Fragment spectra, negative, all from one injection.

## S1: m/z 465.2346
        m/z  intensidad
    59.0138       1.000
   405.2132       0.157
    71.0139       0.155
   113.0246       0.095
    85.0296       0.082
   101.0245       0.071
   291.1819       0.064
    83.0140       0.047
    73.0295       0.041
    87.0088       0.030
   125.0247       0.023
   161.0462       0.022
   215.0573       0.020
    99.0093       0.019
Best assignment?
Ion formula C21H37O11-; adduct and structure open. Confidence 0.99. Collision energy 27.5.
Fragment ions: 405.2132: C19H33O9- (C2H4O2 lost); 291.1819: C14H27O6- (C7H10O5 lost); 113.0246: C5H5O3-; 101.0245: C4H5O3-; 85.0296: C4H5O2-; 83.0140: C4H3O2-; 73.0295: C3H5O2-; 71.0139: C3H3O2-; 59.0138: C2H3O2-

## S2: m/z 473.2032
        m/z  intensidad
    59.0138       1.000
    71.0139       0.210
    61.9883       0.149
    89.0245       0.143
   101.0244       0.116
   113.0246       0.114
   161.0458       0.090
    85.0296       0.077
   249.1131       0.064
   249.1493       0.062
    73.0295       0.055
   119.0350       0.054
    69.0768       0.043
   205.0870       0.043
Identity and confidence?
Ion formula C22H33O11-; adduct and structure open. Confidence 1.00. Collision energy 27.5.
Fragment ions: 249.1493: C15H21O3-; 249.1131: C14H17O4-; 205.0870: C12H13O3-; 161.0458: C6H9O5-; 119.0350: C4H7O4-; 113.0246: C5H5O3-; 101.0244: C4H5O3-; 89.0245: C3H5O3-; 85.0296: C4H5O2-; 73.0295: C3H5O2-; 71.0139: C3H3O2-; 59.0138: C2H3O2-

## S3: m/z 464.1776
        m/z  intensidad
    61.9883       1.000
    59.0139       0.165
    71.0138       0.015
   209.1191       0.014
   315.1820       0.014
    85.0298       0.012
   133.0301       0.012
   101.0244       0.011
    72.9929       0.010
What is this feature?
Level 4: C19H30NO12-. Collision energy 27.5.
Fragment ions: 59.0139: C2H3O2-

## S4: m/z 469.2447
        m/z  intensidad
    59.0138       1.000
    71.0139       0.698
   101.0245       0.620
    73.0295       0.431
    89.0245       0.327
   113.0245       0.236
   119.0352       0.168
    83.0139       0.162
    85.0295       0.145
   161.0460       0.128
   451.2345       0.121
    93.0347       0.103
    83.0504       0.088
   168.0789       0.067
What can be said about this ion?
C24H37O9- fits the precursor and fragments; [M-H]- of C24H38O9. Structure not assigned. Collision energy 27.5.
Fragment ions: 451.2345: C24H35O8- (H2O lost); 161.0460: C6H9O5-; 119.0352: C4H7O4-; 113.0245: C5H5O3-; 101.0245: C4H5O3-; 93.0347: C6H5O-; 89.0245: C3H5O3-; 85.0295: C4H5O2-; 83.0504: C5H7O-; 83.0139: C4H3O2-; 73.0295: C3H5O2-; 71.0139: C3H3O2-; 59.0138: C2H3O2-

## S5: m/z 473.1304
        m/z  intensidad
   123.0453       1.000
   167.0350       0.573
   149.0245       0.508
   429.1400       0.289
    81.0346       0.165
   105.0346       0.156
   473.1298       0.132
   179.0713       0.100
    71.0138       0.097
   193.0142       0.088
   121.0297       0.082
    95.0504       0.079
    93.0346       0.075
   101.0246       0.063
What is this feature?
Ion C20H25O13-, likely [M-H]- of C20H26O13; structure open. Confidence 0.98. Collision energy 27.5.
Fragment ions: 473.1298: C20H25O13- precursor; 429.1400: C19H25O11- (CO2 lost); 193.0142: C9H5O5-; 179.0713: C10H11O3-; 167.0350: C8H7O4-; 149.0245: C8H5O3-; 123.0453: C7H7O2-; 121.0297: C7H5O2-; 105.0346: C7H5O-; 101.0246: C4H5O3-; 95.0504: C6H7O-; 93.0346: C6H5O-; 81.0346: C5H5O-; 71.0138: C3H3O2-

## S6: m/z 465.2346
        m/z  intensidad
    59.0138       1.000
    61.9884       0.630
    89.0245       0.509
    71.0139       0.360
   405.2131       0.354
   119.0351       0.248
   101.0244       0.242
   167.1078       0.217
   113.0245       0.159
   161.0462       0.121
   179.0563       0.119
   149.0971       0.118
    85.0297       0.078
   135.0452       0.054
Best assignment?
Ion formula C21H37O11-; adduct and structure open. Confidence 0.99. Collision energy 27.5.
Fragment ions: 405.2131: C19H33O9- (C2H4O2 lost); 179.0563: C6H11O6-; 167.1078: C10H15O2-; 161.0462: C6H9O5-; 149.0971: C10H13O-; 135.0452: C8H7O2-; 119.0351: C4H7O4-; 113.0245: C5H5O3-; 101.0244: C4H5O3-; 89.0245: C3H5O3-; 85.0297: C4H5O2-; 71.0139: C3H3O2-; 59.0138: C2H3O2-

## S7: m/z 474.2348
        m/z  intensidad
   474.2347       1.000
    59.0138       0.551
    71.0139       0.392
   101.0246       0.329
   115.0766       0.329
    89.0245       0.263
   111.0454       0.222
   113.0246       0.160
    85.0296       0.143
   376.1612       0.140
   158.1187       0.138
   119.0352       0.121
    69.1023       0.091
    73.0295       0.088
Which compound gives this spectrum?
Ion formula probably C22H36NO10-. Confidence 0.76. Collision energy 27.5.
Fragment ions: 474.2347: C22H36NO10- precursor; 376.1612: C16H26NO9- (C6H10O lost); 158.1187: C8H16NO2-; 119.0352: C4H7O4-; 115.0766: C6H11O2-; 113.0246: C5H5O3-; 111.0454: C6H7O2-; 101.0246: C4H5O3-; 89.0245: C3H5O3-; 85.0296: C4H5O2-; 73.0295: C3H5O2-; 71.0139: C3H3O2-; 59.0138: C2H3O2-

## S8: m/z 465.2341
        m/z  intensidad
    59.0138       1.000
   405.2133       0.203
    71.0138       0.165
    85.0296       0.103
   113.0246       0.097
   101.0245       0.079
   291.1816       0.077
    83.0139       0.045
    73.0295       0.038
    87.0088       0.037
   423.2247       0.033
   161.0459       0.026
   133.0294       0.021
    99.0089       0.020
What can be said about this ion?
Ion formula C21H37O11-; adduct and structure open. Confidence 1.00. Collision energy 27.5.
Fragment ions: 405.2133: C19H33O9- (C2H4O2 lost); 291.1816: C14H27O6- (C7H10O5 lost); 113.0246: C5H5O3-; 101.0245: C4H5O3-; 85.0296: C4H5O2-; 83.0139: C4H3O2-; 71.0138: C3H3O2-; 59.0138: C2H3O2-

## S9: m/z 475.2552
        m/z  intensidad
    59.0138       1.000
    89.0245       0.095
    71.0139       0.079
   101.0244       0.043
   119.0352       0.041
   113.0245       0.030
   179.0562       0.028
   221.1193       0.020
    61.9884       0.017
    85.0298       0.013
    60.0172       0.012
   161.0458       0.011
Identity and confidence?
Ion formula C23H39O10-; adduct and structure open. Confidence 0.99. Collision energy 27.5.
Fragment ions: 119.0352: C4H7O4-; 101.0244: C4H5O3-; 89.0245: C3H5O3-; 71.0139: C3H3O2-; 59.0138: C2H3O2-

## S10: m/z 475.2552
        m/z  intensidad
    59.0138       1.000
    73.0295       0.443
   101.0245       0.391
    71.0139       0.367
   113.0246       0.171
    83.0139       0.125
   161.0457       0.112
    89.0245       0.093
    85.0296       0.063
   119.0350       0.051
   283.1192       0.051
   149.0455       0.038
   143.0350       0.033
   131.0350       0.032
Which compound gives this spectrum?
Ion formula C23H39O10-; adduct and structure open. Confidence 0.99. Collision energy 27.5.
Fragment ions: 283.1192: C14H19O6- (C9H20O4 lost); 161.0457: C6H9O5-; 119.0350: C4H7O4-; 113.0246: C5H5O3-; 101.0245: C4H5O3-; 89.0245: C3H5O3-; 85.0296: C4H5O2-; 83.0139: C4H3O2-; 73.0295: C3H5O2-; 71.0139: C3H3O2-; 59.0138: C2H3O2-

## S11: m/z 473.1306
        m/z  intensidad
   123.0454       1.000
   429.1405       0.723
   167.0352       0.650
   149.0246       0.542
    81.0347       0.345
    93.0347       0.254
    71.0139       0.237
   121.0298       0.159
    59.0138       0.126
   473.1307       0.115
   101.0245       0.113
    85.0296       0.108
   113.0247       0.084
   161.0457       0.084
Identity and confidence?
Ion C20H25O13-, likely [M-H]- of C20H26O13; structure open. Confidence 0.99. Collision energy 27.5.
Fragment ions: 473.1307: C20H25O13- precursor; 429.1405: C19H25O11- (CO2 lost); 167.0352: C8H7O4-; 161.0457: C6H9O5-; 149.0246: C8H5O3-; 123.0454: C7H7O2-; 121.0298: C7H5O2-; 113.0247: C5H5O3-; 101.0245: C4H5O3-; 93.0347: C6H5O-; 85.0296: C4H5O2-; 81.0347: C5H5O-; 71.0139: C3H3O2-; 59.0138: C2H3O2-

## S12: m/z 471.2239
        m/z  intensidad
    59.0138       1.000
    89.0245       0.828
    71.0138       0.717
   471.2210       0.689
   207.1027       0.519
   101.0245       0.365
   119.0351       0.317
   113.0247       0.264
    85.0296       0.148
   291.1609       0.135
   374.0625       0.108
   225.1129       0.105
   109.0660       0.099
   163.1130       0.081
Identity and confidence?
Unassigned. Collision energy 27.5.

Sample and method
Source given for the study: Lygodium japonicum
Instrument: Q Exactive
Study: Reference metabolome of Lygodium japonicum, several tissues, redundant spectra removed
